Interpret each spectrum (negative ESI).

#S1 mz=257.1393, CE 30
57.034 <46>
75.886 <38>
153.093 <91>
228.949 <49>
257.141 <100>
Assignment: Composition C13H21O5-; not identified further. Confidence 0.95. Retention time: 7.8 min.
Assigned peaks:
m/z 57.034 C3H5O-
m/z 153.093 C9H13O2-
m/z 257.141 C13H21O5- precursor

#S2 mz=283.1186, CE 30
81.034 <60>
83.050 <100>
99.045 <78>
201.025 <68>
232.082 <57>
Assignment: Composition C14H19O6-; not identified further. Confidence 0.97. Retention time: 7.8 min.
Assigned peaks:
m/z 81.034 C5H5O-
m/z 83.050 C5H7O-
m/z 99.045 C5H7O2-

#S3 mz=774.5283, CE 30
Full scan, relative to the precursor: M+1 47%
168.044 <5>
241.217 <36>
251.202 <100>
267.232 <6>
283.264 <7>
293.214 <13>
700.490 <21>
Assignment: Head-group and chain ions give phosphatidylcholine: PC 15:0_16:2, C39H74NO8P, [M+CH3COO]-. Double-bond positions are not determined. Retention time: 7.8 min.
Assigned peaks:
m/z 168.044 C4H11NO4P-
m/z 241.217 C15H29O2-
m/z 251.202 C16H27O2-
m/z 283.264 C18H35O2-
m/z 700.490 C38H71NO8P- (C3H6O2 lost)

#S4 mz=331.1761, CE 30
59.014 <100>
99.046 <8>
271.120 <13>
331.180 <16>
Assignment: Composition C16H27O7-; not identified further. Confidence 0.98. Retention time: 7.8 min.
Assigned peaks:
m/z 59.014 C2H3O2-
m/z 99.046 C5H7O2-
m/z 271.120 C13H19O6- (C3H8O lost)
m/z 331.180 C16H27O7- precursor

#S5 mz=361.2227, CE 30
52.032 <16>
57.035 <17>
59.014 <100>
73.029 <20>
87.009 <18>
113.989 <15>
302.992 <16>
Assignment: Composition C18H33O7-; not identified further. Confidence 0.98. Retention time: 7.8 min.
Assigned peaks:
m/z 57.035 C3H5O-
m/z 59.014 C2H3O2-
m/z 73.029 C3H5O2-
m/z 87.009 C3H3O3-

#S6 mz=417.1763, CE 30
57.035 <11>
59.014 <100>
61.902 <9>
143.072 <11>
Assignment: Composition C19H29O10-; not identified further. Confidence 0.98. Retention time: 7.8 min.
Assigned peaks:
m/z 57.035 C3H5O-
m/z 59.014 C2H3O2-
m/z 143.072 C7H11O3-

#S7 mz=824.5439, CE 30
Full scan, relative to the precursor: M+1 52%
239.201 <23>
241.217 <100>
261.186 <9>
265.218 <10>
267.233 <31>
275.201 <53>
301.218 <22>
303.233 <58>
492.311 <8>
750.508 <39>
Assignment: Lipid: PC 35:5 (C43H76NO8P, [M+CH3COO]-). Retention time: 7.8 min.
Assigned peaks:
m/z 239.201 C15H27O2-
m/z 241.217 C15H29O2-
m/z 261.186 C17H25O2-
m/z 265.218 C17H29O2-
m/z 267.233 C17H31O2-
m/z 275.201 C18H27O2-
m/z 301.218 C20H29O2-
m/z 303.233 C20H31O2-
m/z 750.508 C42H73NO8P- (C3H6O2 lost)

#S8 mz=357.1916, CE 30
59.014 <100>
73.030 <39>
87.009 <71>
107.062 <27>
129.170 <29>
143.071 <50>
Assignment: Composition C18H29O7-; not identified further. Confidence 0.98. Retention time: 7.8 min.
Assigned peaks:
m/z 59.014 C2H3O2-
m/z 73.030 C3H5O2-
m/z 87.009 C3H3O3-
m/z 143.071 C7H11O3-

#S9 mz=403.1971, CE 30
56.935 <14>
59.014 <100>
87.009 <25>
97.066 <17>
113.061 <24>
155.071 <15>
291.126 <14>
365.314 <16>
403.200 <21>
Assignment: Composition C19H31O9-; not identified further. Confidence 0.98. Retention time: 7.8 min.
Assigned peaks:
m/z 59.014 C2H3O2-
m/z 87.009 C3H3O3-
m/z 97.066 C6H9O-
m/z 113.061 C6H9O2-
m/z 155.071 C8H11O3-
m/z 403.200 C19H31O9- precursor

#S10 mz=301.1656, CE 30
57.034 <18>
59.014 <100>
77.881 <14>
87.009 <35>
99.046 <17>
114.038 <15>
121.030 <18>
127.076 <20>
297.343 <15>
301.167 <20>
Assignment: Composition C15H25O6-; not identified further. Confidence 1.00. Retention time: 7.8 min.
Assigned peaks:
m/z 57.034 C3H5O-
m/z 59.014 C2H3O2-
m/z 87.009 C3H3O3-
m/z 99.046 C5H7O2-
m/z 121.030 C7H5O2-
m/z 127.076 C7H11O2-
m/z 301.167 C15H25O6- precursor

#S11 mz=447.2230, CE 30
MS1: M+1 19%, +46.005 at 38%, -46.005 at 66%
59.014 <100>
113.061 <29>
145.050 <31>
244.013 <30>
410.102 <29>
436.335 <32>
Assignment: Composition C21H35O10-; not identified further. Confidence 0.97. Retention time: 7.8 min.
Assigned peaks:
m/z 59.014 C2H3O2-
m/z 113.061 C6H9O2-
m/z 145.050 C6H9O4-

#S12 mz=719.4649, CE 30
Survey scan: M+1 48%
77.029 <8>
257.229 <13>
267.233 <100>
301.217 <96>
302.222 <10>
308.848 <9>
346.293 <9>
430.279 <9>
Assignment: C41H68O8P-; most likely C41H69O8P as [M-H]-. No structure assigned. Likely class: Glycerophospholipids. Confidence 0.98. Retention time: 7.8 min.
Candidates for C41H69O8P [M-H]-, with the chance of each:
CCC=CCC=CCC=CCC=CCC=CCCCC(=O)OC(COC(=O)CCCCCCCC=CCCCCCCC)COP(=O)(O)OC (0.49)
CCC=CCC=CCC=CCC=CCCCCC(=O)OC(COC(=O)CCCCCCCC=CCC=CCCCCCC)COP(=O)(O)OC (0.03)
CCC=CCC=CCC=CCC=CCC=CCCCC(=O)OCC(COP(=O)(O)OC)OC(=O)CCCCCCCC=CCCCCCCC (in silico) (0.03)
not listed (0.45)
Assigned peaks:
m/z 267.233 C17H31O2-
m/z 301.217 C20H29O2-

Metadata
Instrument: Thermo Orbitrap ID-X Tribrid
Run type: pooled QC
Method: negative mode lipidomics, C18
Sample: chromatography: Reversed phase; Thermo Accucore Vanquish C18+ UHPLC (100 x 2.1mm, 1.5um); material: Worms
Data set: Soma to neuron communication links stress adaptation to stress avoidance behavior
